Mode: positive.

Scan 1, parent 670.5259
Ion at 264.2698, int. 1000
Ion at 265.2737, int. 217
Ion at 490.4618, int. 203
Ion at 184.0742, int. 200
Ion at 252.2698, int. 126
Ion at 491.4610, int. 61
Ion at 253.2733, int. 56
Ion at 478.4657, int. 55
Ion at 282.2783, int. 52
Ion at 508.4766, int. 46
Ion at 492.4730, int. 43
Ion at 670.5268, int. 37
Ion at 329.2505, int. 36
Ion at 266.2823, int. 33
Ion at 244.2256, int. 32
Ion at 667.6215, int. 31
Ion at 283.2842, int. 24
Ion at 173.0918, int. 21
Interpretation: Lipid: HexCer 18:1;O2/14:1 (C38H71NO8, [M+H]+). Double-bond positions are not determined. RT = 9.5 min.
Fragment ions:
- m/z 670.5268 C38H72NO8+ (precursor)
- m/z 491.4610 C36H59+
- m/z 490.4618 C32H60NO2+
- m/z 264.2698 C18H34N+
- m/z 252.2698 C17H34N+

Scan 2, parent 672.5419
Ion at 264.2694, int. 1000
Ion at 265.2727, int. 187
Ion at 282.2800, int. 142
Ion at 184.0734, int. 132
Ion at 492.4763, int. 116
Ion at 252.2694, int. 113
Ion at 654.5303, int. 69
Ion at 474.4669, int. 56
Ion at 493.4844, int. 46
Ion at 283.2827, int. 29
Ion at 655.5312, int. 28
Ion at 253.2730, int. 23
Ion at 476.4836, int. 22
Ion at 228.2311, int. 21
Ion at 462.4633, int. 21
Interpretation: Lipid: HexCer 18:1;O2/14:0 (C38H73NO8, [M+H]+). Double-bond positions are not determined. RT = 9.7 min.
Fragment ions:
- m/z 654.5303 C38H72NO7+ (H2O lost)
- m/z 474.4669 C32H60NO+
- m/z 282.2800 C18H36NO+
- m/z 264.2694 C18H34N+
- m/z 252.2694 C17H34N+

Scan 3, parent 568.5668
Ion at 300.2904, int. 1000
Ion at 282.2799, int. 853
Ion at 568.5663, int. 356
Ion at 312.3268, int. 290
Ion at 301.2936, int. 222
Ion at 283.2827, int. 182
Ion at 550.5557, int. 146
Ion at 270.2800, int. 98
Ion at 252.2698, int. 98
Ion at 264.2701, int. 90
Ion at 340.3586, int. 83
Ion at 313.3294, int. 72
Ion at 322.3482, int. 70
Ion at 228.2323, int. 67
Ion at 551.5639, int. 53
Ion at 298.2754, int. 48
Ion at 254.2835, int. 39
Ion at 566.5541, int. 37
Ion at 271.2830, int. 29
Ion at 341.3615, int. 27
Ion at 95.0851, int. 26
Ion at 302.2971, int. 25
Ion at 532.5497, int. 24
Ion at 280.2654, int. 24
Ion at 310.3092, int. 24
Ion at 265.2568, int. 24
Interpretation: The ion is C36H74NO3+. Estimated probability 0.92. RT = 9.7 min.
Fragment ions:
- m/z 568.5663 C36H74NO3+ (precursor)
- m/z 550.5557 C36H72NO2+ (H2O lost)
- m/z 340.3586 C22H46NO+
- m/z 322.3482 C22H44N+
- m/z 312.3268 C20H42NO+
- m/z 300.2904 C18H38NO2+
- m/z 298.2754 C18H36NO2+
- m/z 282.2799 C18H36NO+
- m/z 270.2800 C17H36NO+
- m/z 264.2701 C18H34N+
- m/z 252.2698 C17H34N+
- m/z 228.2323 C14H30NO+

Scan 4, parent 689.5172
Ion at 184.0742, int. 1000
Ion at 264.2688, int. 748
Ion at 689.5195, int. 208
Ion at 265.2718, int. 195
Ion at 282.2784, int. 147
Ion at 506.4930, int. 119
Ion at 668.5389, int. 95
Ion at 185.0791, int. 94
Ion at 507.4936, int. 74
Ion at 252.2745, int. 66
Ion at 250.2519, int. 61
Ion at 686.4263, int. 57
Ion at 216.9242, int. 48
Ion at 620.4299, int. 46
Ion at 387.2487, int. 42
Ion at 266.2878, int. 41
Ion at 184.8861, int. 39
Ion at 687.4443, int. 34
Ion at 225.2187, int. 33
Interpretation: Not annotated. RT = 9.9 min

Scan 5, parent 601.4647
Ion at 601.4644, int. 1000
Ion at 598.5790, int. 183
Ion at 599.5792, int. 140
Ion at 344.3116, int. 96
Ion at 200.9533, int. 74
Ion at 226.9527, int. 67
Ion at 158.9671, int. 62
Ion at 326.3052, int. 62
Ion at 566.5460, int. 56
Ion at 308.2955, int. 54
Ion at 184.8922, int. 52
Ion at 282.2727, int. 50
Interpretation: Not annotated. RT = 10.0 min

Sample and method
Organism: Kyphosus
MS platform: maXis
Method: polar C18, ESI positive, DDA, maXis HD
Extract: 50% MeOH/H2O
Gut section: midgut 1
Material: gut digesta
Study: Fishgut Samples from Kona June 2019
MassIVE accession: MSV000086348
